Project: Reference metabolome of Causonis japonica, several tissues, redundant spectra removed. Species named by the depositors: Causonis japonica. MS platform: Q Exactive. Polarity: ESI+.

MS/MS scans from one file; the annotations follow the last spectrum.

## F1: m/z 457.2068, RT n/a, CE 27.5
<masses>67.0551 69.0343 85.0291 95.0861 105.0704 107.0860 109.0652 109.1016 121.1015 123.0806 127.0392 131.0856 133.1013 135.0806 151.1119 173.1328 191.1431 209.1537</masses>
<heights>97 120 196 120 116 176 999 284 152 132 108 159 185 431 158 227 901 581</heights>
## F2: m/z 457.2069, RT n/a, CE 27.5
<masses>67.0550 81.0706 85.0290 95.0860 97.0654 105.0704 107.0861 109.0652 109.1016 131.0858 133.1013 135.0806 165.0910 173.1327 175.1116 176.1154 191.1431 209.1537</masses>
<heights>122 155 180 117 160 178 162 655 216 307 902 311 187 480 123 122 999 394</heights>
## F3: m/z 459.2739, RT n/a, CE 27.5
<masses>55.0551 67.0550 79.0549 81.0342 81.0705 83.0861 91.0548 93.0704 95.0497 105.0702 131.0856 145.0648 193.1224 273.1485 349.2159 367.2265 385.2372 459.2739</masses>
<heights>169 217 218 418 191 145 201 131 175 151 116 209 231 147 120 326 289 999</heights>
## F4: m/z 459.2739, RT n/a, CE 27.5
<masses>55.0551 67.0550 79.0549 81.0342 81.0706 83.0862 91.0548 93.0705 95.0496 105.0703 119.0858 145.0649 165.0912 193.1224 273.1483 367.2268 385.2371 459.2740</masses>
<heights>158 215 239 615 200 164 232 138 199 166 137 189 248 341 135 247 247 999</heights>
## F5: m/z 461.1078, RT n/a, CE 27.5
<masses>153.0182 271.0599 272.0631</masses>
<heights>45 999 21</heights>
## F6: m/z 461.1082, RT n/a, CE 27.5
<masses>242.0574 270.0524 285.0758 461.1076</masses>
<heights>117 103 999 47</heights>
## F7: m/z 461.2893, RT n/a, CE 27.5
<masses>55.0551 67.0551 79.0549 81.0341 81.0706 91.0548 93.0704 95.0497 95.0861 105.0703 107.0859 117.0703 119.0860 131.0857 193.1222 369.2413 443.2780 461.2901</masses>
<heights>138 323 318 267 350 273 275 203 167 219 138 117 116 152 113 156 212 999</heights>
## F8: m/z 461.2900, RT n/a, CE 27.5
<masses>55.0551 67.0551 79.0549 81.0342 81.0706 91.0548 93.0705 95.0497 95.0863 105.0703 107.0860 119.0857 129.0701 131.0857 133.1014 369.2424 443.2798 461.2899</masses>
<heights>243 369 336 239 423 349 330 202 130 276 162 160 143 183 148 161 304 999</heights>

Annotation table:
F1 (457.2068): Ion C22H33O10+, likely [M+H]+ of C22H32O10; structure open.
Chance of each structure for C22H32O10 [M+H]+: CC1=CC(=O)CC(C)(C)C1C=CC(C)OC1OC(COC(=O)CC(=O)O)C(O)C(O)C1O (in silico), p=0.08; CC(=O)C=CC1=C(C)CC(OC2OC(COC(=O)CC(=O)O)C(O)C(O)C2O)CC1(C)C (in silico), p=0.04; none of these, p=0.88
Peak assignments: 67.0551 C5H7+; 69.0343 C4H5O+; 85.0291 C4H5O2+; 95.0861 C7H11+; 105.0704 C8H9+; 107.0860 C8H11+; 109.0652 C7H9O+; 109.1016 C8H13+; 121.1015 C9H13+; 123.0806 C8H11O+; 127.0392 C6H7O3+; 131.0856 C10H11+; 133.1013 C10H13+; 135.0806 C9H11O+; 151.1119 C10H15O+; 173.1328 C13H17+; 191.1431 C13H19O+; 209.1537 C13H21O2+
F2 (457.2069): Ion C22H33O10+, likely [M+H]+ of C22H32O10; structure open.
Chance of each structure for C22H32O10 [M+H]+: CC1=CC(=O)CC(C)(C)C1C=CC(C)OC1OC(COC(=O)CC(=O)O)C(O)C(O)C1O (in silico), p=0.08; CC(=O)C=CC1=C(C)CC(OC2OC(COC(=O)CC(=O)O)C(O)C(O)C2O)CC1(C)C (in silico), p=0.04; none of these, p=0.88
Peak assignments: 67.0550 C5H7+; 81.0706 C6H9+; 85.0290 C4H5O2+; 95.0860 C7H11+; 97.0654 C6H9O+; 105.0704 C8H9+; 107.0861 C8H11+; 109.0652 C7H9O+; 109.1016 C8H13+; 131.0858 C10H11+; 133.1013 C10H13+; 135.0806 C9H11O+; 165.0910 C10H13O2+; 173.1327 C13H17+; 175.1116 C12H15O+; 191.1431 C13H19O+; 209.1537 C13H21O2+
F3 (459.2739): The ion is C27H39O6+.
Peak assignments: 55.0551 C4H7+; 67.0550 C5H7+; 79.0549 C6H7+; 81.0342 C5H5O+; 81.0705 C6H9+; 83.0861 C6H11+; 91.0548 C7H7+; 93.0704 C7H9+; 95.0497 C6H7O+; 105.0702 C8H9+; 131.0856 C10H11+; 145.0648 C10H9O+; 193.1224 C12H17O2+; 273.1485 C17H21O3+; 349.2159 C24H29O2+; 367.2265 C24H31O3+ (loss of C3H8O3); 385.2372 C24H33O4+ (loss of C3H6O2); 459.2739 precursor
F4 (459.2739): The ion is C27H39O6+.
Peak assignments: 55.0551 C4H7+; 67.0550 C5H7+; 79.0549 C6H7+; 81.0342 C5H5O+; 81.0706 C6H9+; 83.0862 C6H11+; 91.0548 C7H7+; 93.0705 C7H9+; 95.0496 C6H7O+; 105.0703 C8H9+; 119.0858 C9H11+; 145.0649 C10H9O+; 165.0912 C10H13O2+; 193.1224 C12H17O2+; 273.1483 C17H21O3+; 367.2268 C24H31O3+ (loss of C3H8O3); 385.2371 C24H33O4+ (loss of C3H6O2); 459.2740 precursor
F5 (461.1078): The ion is C22H21O11+. Likely class: Flavonoids.
Peak assignments: 153.0182 C7H5O4+; 271.0599 C15H11O5+
F6 (461.1082): The ion is C22H21O11+.
Peak assignments: 242.0574 C14H10O4+•; 270.0524 C15H10O5+•; 285.0758 C16H13O5+; 461.1076 precursor
F7 (461.2893): The ion is C27H41O6+.
Peak assignments: 55.0551 C4H7+; 67.0551 C5H7+; 79.0549 C6H7+; 81.0341 C5H5O+; 81.0706 C6H9+; 91.0548 C7H7+; 93.0704 C7H9+; 95.0497 C6H7O+; 95.0861 C7H11+; 105.0703 C8H9+; 107.0859 C8H11+; 117.0703 C9H9+; 119.0860 C9H11+; 131.0857 C10H11+; 193.1222 C12H17O2+; 461.2901 precursor
F8 (461.2900): The ion is C27H41O6+.
Peak assignments: 55.0551 C4H7+; 67.0551 C5H7+; 79.0549 C6H7+; 81.0342 C5H5O+; 81.0706 C6H9+; 91.0548 C7H7+; 93.0705 C7H9+; 95.0497 C6H7O+; 95.0863 C7H11+; 105.0703 C8H9+; 107.0860 C8H11+; 119.0857 C9H11+; 129.0701 C10H9+; 131.0857 C10H11+; 133.1014 C10H13+; 369.2424 C24H33O3+ (loss of C3H8O3); 443.2798 C27H39O5+ (loss of H2O); 461.2899 precursor
